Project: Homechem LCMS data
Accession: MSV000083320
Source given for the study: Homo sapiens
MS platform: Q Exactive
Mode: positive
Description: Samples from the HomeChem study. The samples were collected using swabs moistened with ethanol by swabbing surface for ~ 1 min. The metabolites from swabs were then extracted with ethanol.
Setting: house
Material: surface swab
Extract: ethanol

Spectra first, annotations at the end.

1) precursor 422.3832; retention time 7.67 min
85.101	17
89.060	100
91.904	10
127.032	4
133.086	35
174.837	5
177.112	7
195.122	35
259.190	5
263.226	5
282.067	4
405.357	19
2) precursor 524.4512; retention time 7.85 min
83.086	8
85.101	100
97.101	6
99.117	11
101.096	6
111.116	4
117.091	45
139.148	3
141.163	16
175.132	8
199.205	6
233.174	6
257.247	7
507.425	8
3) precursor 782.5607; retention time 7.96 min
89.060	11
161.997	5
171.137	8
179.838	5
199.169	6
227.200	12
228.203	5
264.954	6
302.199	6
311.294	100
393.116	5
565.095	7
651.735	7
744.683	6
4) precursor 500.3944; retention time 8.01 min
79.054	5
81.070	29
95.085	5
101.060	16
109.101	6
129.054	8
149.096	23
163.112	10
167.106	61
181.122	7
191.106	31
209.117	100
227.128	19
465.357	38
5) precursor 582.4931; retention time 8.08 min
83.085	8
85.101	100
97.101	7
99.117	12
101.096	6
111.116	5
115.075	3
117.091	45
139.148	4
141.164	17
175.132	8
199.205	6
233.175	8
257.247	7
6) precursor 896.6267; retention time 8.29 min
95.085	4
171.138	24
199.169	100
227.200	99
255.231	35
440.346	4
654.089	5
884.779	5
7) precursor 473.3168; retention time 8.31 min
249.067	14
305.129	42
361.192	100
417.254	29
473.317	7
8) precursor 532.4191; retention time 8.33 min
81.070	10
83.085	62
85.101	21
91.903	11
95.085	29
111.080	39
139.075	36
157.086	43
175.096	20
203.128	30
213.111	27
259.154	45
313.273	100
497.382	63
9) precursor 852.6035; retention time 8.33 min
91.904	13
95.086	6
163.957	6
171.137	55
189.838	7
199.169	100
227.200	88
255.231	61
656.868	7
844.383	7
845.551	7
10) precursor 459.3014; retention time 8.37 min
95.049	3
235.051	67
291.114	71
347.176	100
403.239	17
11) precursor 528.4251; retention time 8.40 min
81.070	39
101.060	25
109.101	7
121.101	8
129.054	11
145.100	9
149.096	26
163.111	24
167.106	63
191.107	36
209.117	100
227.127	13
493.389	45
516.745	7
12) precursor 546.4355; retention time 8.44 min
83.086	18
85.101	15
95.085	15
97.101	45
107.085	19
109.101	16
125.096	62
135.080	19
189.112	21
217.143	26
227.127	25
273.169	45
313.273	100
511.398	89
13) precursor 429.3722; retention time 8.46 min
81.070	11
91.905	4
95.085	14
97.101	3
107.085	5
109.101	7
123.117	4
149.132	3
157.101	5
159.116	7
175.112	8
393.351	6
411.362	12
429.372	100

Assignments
1 (422.3832): Ion C23H52NO5+, likely [M+NH4]+ of C23H48O5; structure open. Likely class: Organooxygen compounds.
Structure candidates for C23H48O5 [M+NH4]+, most likely first: 2-[2-[2-(2-pentadecoxyethoxy)ethoxy]ethoxy]ethanol, CCCCCCCCCCCCCCCOCCOCCOCCOCCO 52% | none of these 48%
2 (524.4512): Ion C28H62NO7+, likely [M+NH4]+ of C28H58O7; structure open. Likely class: Organooxygen compounds.
Structure candidates for C28H58O7 [M+NH4]+, most likely first: CCCCCCCCCCOCC(C)OCC(C)OCC(C)OCC(C)OCC(C)OCC(C)O (in silico) 22% | none of these 78%
3 (782.5607): Unknown.
4 (500.3944): Fragment formulas: 465.357 C28H49O5+, 209.117 C12H17O3+, 167.106 C10H15O2+. Ion C28H54NO6+, likely [M+NH4]+ of C28H50O6; structure open.
5 (582.4931): Main product ions: 233.175 C12H25O4+, 175.132 C9H19O3+, 141.164 C10H21+, 117.091 C6H13O2+, 99.117 C7H15+, 85.101 C6H13+. Ion C31H68NO8+, likely [M+NH4]+ of C31H64O8; structure open. Likely class: Organooxygen compounds.
Structure candidates for C31H64O8 [M+NH4]+, most likely first: CCCCCCCCCCOCC(C)OCC(C)OCC(C)OCC(C)OCC(C)OCC(C)OCC(C)O (in silico) 19% | none of these 81%
6 (896.6267): Not annotated.
7 (473.3168): Ion C29H46O3P+, likely [M+H]+ of C29H45O3P; structure open. Likely class: Benzene and substituted derivatives.
Structure candidates for C29H45O3P [M+H]+, most likely first: CC(C)(C)c1ccc(OP(C)(=O)Oc2ccc(C(C)(C)C)cc2C(C)(C)C)c(C(C)(C)C)c1 25% | bis(2,4-ditert-butylphenyl) methyl phosphite, COP(Oc1ccc(C(C)(C)C)cc1C(C)(C)C)Oc1ccc(C(C)(C)C)cc1C(C)(C)C 14% | Cc1cc(C(C)(C)C)c(OP(O)Oc2ccc(C(C)(C)C)cc2C(C)(C)C)c(C(C)(C)C)c1 11% | none of these 50%
8 (532.4191): Best ion formula, uncertain: C29H58NO7+.
9 (852.6035): Unassigned.
10 (459.3014): Main product ions: 403.239 C24H36O3P+, 347.176 C20H28O3P+, 291.114 C16H20O3P+, 235.051 C12H12O3P+. Ion C28H44O3P+, likely [M+H]+ of C28H43O3P; structure open. Likely class: Benzene and substituted derivatives.
Structure candidates for C28H43O3P [M+H]+, most likely first: bis(2,4-ditert-butylphenyl) hydrogen phosphite, CC(C)(C)c1ccc(OP(O)Oc2ccc(C(C)(C)C)cc2C(C)(C)C)c(C(C)(C)C)c1 49% | bis(3,5-ditert-butylphenyl) hydrogen phosphite, CC(C)(C)c1cc(OP(O)Oc2cc(C(C)(C)C)cc(C(C)(C)C)c2)cc(C(C)(C)C)c1 3% | bis(3,4-ditert-butylphenyl) hydrogen phosphite, CC(C)(C)c1ccc(OP(O)Oc2ccc(C(C)(C)C)c(C(C)(C)C)c2)cc1C(C)(C)C 3% | none of these 45%
11 (528.4251): Fragments: 493.389 C30H53O5+, 209.117 C12H17O3+, 167.106 C10H15O2+. Ion C30H58NO6+, likely [M+NH4]+ of C30H54O6; structure open.
12 (546.4355): Ion C30H60NO7+, likely [M+NH4]+ of C30H56O7; structure open. Likely class: Glycerolipids.
Structure candidates for C30H56O7 [M+NH4]+, most likely first: CCCCCCCCCCCCCCCC(=O)OCC(CO)OC(=O)CCCCCCCC(=O)OCC (in silico) 6% | CCCCCCCCCCCCCCCC(=O)OC(CO)COC(=O)CCCCCCCC(=O)OCC (in silico) 6% | CCCCCCCCCCCCCCCC(=O)OCC(O)COC(=O)CCCCCCCC(=O)OCC (in silico) 4% | none of these 84%
13 (429.3722): Ion C29H49O2+, likely [M+H]+ of C29H48O2; structure open. Likely class: Steroids and steroid derivatives.
Structure candidates for C29H48O2 [M+H]+, most likely first: CCC(CCC(C)C1CCC2C3C(=O)C=C4CC(O)CCC4(C)C3CCC12C)C(C)C 46% | Stigmastane-3,6-dione, CCC(CCC(C)C1CCC2C3CC(=O)C4CC(=O)CCC4(C)C3CCC12C)C(C)C 8% | CCC(CCC(C)C1CCC2C3C(C=O)=C4CC(O)CCC4(C)C3CCC12C)C(C)C 4% | CCC(CCC(C)C1CCC2C3C(=O)C(=O)C4CCCCC4(C)C3CCC12C)C(C)C 3% | none of these 39%
